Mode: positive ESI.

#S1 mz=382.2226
strong (>30%): 347.186 [C20H27O5+ (loss of H2O + NH3)] 365.196 [C20H29O6+ (loss of NH3)]
medium (5-30%): 273.185 [C18H25O2+ (loss of C2H7NO4)] 287.164 [C18H23O3+ (loss of C2H9NO3)] 301.180 [C19H25O3+ (loss of CH7NO3)] 305.139 [C17H21O5+ (loss of C3H11NO)] 315.159 [C19H23O4+ (loss of CH9NO2)] 319.191 [C19H27O4+ (loss of CH5NO2)] 333.170 [C19H25O5+ (loss of CH7NO)] 365.158
What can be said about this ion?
Likely formula C20H28O6 ([M+NH4]+, ion C20H32NO6+). Eluted at 491 s.

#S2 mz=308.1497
strong (>30%): 122.060 [C7H8NO+ (loss of C9H14O4)]
medium (5-30%): 94.065 [C6H8N+] 308.150 [C16H22NO5+ precursor]
weak (<5%): 101.060 192.102 276.124 291.159
What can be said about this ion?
Ion formula C16H22NO5+; adduct and structure open. Eluted at 493 s.

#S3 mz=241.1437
strong (>30%): 107.086 [C8H11+ (loss of C5H10O4)] 121.101 [C9H13+ (loss of C4H8O4)] 123.081 [C8H11O+ (loss of C5H10O3)] 125.096 [C8H13O+ (loss of C5H8O3)] 135.117 [C10H15+ (loss of C3H6O4)] 163.112 [C11H15O+ (loss of C2H6O3)] 181.123 [C11H17O2+ (loss of C2H4O2)] 205.123 [C13H17O2+ (loss of 2 H2O)] 223.133 [C13H19O3+ (loss of H2O)] 241.143 [C13H21O4+ precursor]
Which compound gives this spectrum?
Likely formula C13H20O4 ([M+H]+, ion C13H21O4+). Eluted at 494 s.

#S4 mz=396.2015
strong (>30%): 95.086 [C7H11+] 182.081 [C9H12NO3+] 276.160 [C16H22NO3+ (loss of C4H8O4)] 301.144 [C18H21O4+ (loss of C2H9NO3)] 329.139 [C19H21O5+ (loss of CH9NO2)] 336.182 [C18H26NO5+ (loss of C2H4O2)] 347.150 [C19H23O6+ (loss of CH7NO)] 361.165 [C20H25O6+ (loss of H2O + NH3)] 361.203 379.175 [C20H27O7+ (loss of NH3)]
What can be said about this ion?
Ion formula C20H30NO7+; adduct and structure open. Eluted at 494 s.

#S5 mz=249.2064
strong (>30%): 115.112 [C7H15O+ (loss of C6H14O3)] 117.091 [C6H13O2+ (loss of C7H16O2)] 173.154 [C10H21O2+ (loss of C3H8O2)]
medium (5-30%): 97.101 [C7H13+ (loss of C6H16O4)] 119.086 [C9H11+ (loss of C4H18O4)] 171.081 189.091 189.128 217.086 231.175
Identity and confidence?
Likely formula C13H28O4 ([M+H]+, ion C13H29O4+). Class: Organooxygen compounds. Eluted at 495 s.

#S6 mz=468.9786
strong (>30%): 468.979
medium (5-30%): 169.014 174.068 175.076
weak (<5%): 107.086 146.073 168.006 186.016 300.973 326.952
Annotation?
Unassigned. Eluted at 497 s.

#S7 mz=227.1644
strong (>30%): 107.086 [C8H11+ (loss of C5H12O3)] 121.101 [C9H13+ (loss of C4H10O3)] 133.101 [C10H13+ (loss of C3H10O3)] 149.096 [C10H13O+ (loss of C3H10O2)] 167.107 [C10H15O2+ (loss of C3H8O)] 173.133 [C13H17+ (loss of 3 H2O)] 191.143 [C13H19O+ (loss of 2 H2O)] 209.154 [C13H21O2+ (loss of H2O)]
medium (5-30%): 93.070 [C7H9+ (loss of C6H14O3)] 125.096 [C8H13O+ (loss of C5H10O2)]
What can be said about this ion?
Ion formula C13H23O3+; adduct and structure open. Eluted at 498 s.

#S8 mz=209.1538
strong (>30%): 93.070 [C7H9+ (loss of C6H12O2)] 107.086 [C8H11+ (loss of C5H10O2)] 121.101 [C9H13+ (loss of C4H8O2)] 131.086 [C10H11+ (loss of C3H10O2)] 135.081 [C9H11O+ (loss of C4H10O)] 149.096 [C10H13O+ (loss of C3H8O)] 177.091 209.154 [C13H21O2+ precursor]
medium (5-30%): 105.070 [C8H9+ (loss of C5H12O2)] 133.101 [C10H13+ (loss of C3H8O2)]
What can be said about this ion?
Ion formula C13H21O2+; adduct and structure open. Eluted at 499 s.

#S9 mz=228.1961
strong (>30%): 81.070 [C6H9+ (loss of C7H17NO2)] 83.086 [C6H11+ (loss of C7H15NO2)] 95.086 [C7H11+ (loss of C6H15NO2)] 109.101 [C8H13+ (loss of C5H13NO2)] 175.148 [C13H19+ (loss of 2 H2O + NH3)] 193.159 [C13H21O+ (loss of H2O + NH3)]
medium (5-30%): 97.101 [C7H13+ (loss of C6H13NO2)] 119.086 [C9H11+ (loss of C4H15NO2)] 133.101 [C10H13+ (loss of C3H13NO2)] 228.196 [C13H26NO2+ precursor]
Which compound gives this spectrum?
Ion formula C13H26NO2+; adduct and structure open. Class: Fatty Acyls. Eluted at 500 s.

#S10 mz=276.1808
strong (>30%): 167.107 [C10H15O2+ (loss of C3H11NO3)] 195.102 [C11H15O3+ (loss of C2H11NO2)] 213.112 [C11H17O4+ (loss of C2H9NO)] 227.128 [C12H19O4+ (loss of CH7NO)]
medium (5-30%): 121.101 [C9H13+ (loss of C4H13NO5)] 131.086 [C10H11+ (loss of C3H15NO5)] 139.112 [C9H15O+ (loss of C4H11NO4)] 149.096 [C10H13O+ (loss of C3H13NO4)] 177.091 [C11H13O2+ (loss of C2H13NO3)] 181.122 [C11H17O2+ (loss of C2H9NO3)]
What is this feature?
Ion formula C13H26NO5+; adduct and structure open. Eluted at 500 s.

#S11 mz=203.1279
strong (>30%): 83.086 [C6H11+ (loss of C4H8O4)] 111.081 [C7H11O+ (loss of C3H8O3)] 139.075 [C8H11O2+ (loss of C2H8O2)] 157.086 [C8H13O3+ (loss of C2H6O)] 189.112 [C9H17O4+ (loss of CH2)]
medium (5-30%): 93.070 [C7H9+ (loss of C3H10O4)] 125.096 [C8H13O+ (loss of C2H6O3)] 129.091 [C7H13O2+ (loss of C3H6O2)] 143.107 [C8H15O2+ (loss of C2H4O2)] 171.102 [C9H15O3+ (loss of CH4O)]
Which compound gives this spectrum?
Likely formula C10H18O4 ([M+H]+, ion C10H19O4+). Class: Fatty Acyls. Eluted at 501 s.
Candidates for C10H18O4 [M+H]+, with the chance of each: 8-ethoxy-8-oxooctanoic acid, CCOC(=O)CCCCCCC(=O)O (18%) | Dimethyl suberate, COC(=O)CCCCCCC(=O)OC (13%) | Sebacic acid, O=C(O)CCCCCCCCC(=O)O (9%) | COC(=O)CCCCCCCC(=O)O (8%) | none of these (52%)

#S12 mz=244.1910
strong (>30%): 149.133 [C11H17+ (loss of C2H9NO3)] 212.165 [C12H22NO2+ (loss of CH4O)]
medium (5-30%): 81.070 [C6H9+ (loss of C7H17NO3)] 83.086 [C6H11+ (loss of C7H15NO3)] 93.070 [C7H9+ (loss of C6H17NO3)] 107.086 [C8H11+ (loss of C5H15NO3)] 159.117 [C12H15+ (loss of CH11NO3)] 166.159 [C11H20N+ (loss of C2H6O3)] 167.143 [C11H19O+ (loss of C2H7NO2)] 194.154 [C12H20NO+ (loss of CH6O2)]
What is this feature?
Likely formula C13H25NO3 ([M+H]+, ion C13H26NO3+). Class: Fatty Acyls. Eluted at 502 s.

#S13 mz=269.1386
strong (>30%): 209.154 251.165
medium (5-30%): 107.086 [C8H11+ (loss of C6H10O5)] 121.065 [C8H9O+ (loss of C6H12O4)] 135.081 [C9H11O+ (loss of C5H10O4)] 149.133 [C11H17+ (loss of C3H4O5)] 165.128 [C11H17O+ (loss of C3H4O4)] 177.091 [C11H13O2+ (loss of C3H8O3)] 191.143 [C13H19O+ (loss of CH2O4)] 195.102 [C11H15O3+ (loss of C3H6O2)]
What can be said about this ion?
Likely formula C14H20O5 ([M+H]+, ion C14H21O5+). Eluted at 502 s.

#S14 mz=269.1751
strong (>30%): 209.154 [C13H21O2+ (loss of C2H4O2)] 251.164 [C15H23O3+ (loss of H2O)]
medium (5-30%): 107.086 [C8H11+ (loss of C7H14O4)] 121.065 [C8H9O+ (loss of C7H16O3)] 135.081 [C9H11O+ (loss of C6H14O3)] 165.128 [C11H17O+ (loss of C4H8O3)] 177.091 191.143 [C13H19O+ (loss of C2H6O3)] 195.102 [C11H15O3+ (loss of C4H10O)] 269.175 [C15H25O4+ precursor]
Annotation?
Likely formula C15H24O4 ([M+H]+, ion C15H25O4+). Eluted at 503 s.

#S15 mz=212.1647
strong (>30%): 83.086 [C6H11+ (loss of C6H11NO2)] 149.133 [C11H17+ (loss of CH5NO2)] 166.159 [C11H20N+ (loss of CH2O2)] 212.165 [C12H22NO2+ precursor]
medium (5-30%): 81.070 [C6H9+ (loss of C6H13NO2)] 93.070 [C7H9+ (loss of C5H13NO2)] 107.086 [C8H11+ (loss of C4H11NO2)] 121.101 [C9H13+ (loss of C3H9NO2)] 167.143 [C11H19O+ (loss of CH3NO)] 194.154 [C12H20NO+ (loss of H2O)]
Annotation?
Ion formula C12H22NO2+; adduct and structure open. Eluted at 504 s.

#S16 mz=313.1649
strong (>30%): 135.081 [C9H11O+ (loss of C7H14O5)] 161.096 [C11H13O+ (loss of C5H12O5)] 175.112 [C12H15O+ (loss of C4H10O5)] 195.102 [C11H15O3+ (loss of C5H10O3)] 203.107 [C13H15O2+ (loss of C3H10O4)] 221.117 [C13H17O3+ (loss of C3H8O3)] 231.102 [C14H15O3+ (loss of C2H10O3)] 235.133 [C14H19O3+ (loss of C2H6O3)] 263.128 [C15H19O4+ (loss of CH6O2)] 281.138 [C15H21O5+ (loss of CH4O)]
Identity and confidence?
Ion formula C16H25O6+; adduct and structure open. Eluted at 505 s.

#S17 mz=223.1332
strong (>30%): 83.086 [C6H11+ (loss of C7H8O3)] 97.029 [C5H5O2+ (loss of C8H14O)] 107.086 [C8H11+ (loss of C5H8O3)] 125.096 [C8H13O+ (loss of C5H6O2)] 149.024 163.112 [C11H15O+ (loss of C2H4O2)] 181.123 [C11H17O2+ (loss of C2H2O)] 223.133 [C13H19O3+ precursor]
medium (5-30%): 121.101 [C9H13+ (loss of C4H6O3)] 135.117 [C10H15+ (loss of C3H4O3)]
What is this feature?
Ion formula C13H19O3+; adduct and structure open. Eluted at 506 s.

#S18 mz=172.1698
strong (>30%): 172.170 [C10H22NO+ precursor]
medium (5-30%): 116.107 [C6H14NO+ (loss of C4H8)] 130.159 [C8H20N+ (loss of C2H2O)]
Best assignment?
Likely formula C10H21NO ([M+H]+, ion C10H22NO+). Class: Carboxylic acids and derivatives. Eluted at 508 s.
Candidates for C10H21NO [M+H]+, with the chance of each: N,N-Dibutylacetamide, CCCCN(CCCC)C(C)=O (39%) | none of these (61%)

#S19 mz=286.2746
strong (>30%): 101.060 [C5H9O2+ (loss of C12H27N)] 286.273 [C17H36NO2+ precursor]
medium (5-30%): 159.081 167.107 177.091 223.170 237.113 241.236 251.165 255.123
Best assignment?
Ion formula C17H36NO2+; adduct and structure open. Eluted at 508 s.

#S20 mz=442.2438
strong (>30%): 112.112 315.160 [C19H23O4+ (loss of C3H13NO4)] 329.176 [C20H25O4+ (loss of C2H11NO4)] 347.149 [C19H23O6+ (loss of C3H13NO2)] 347.186 [C20H27O5+ (loss of C2H9NO3)] 365.159 [C19H25O7+ (loss of C3H11NO)] 375.181 [C21H27O6+ (loss of CH9NO2)] 393.154 393.193 407.213
What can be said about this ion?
Ion formula C22H36NO8+; adduct and structure open. Eluted at 512 s.

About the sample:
Mass spectrometer: Q Exactive
Study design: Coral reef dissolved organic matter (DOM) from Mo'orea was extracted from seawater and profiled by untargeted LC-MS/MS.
Method: Q Exactive LC-MS/MS, PPL extract
Run type: standard
Study: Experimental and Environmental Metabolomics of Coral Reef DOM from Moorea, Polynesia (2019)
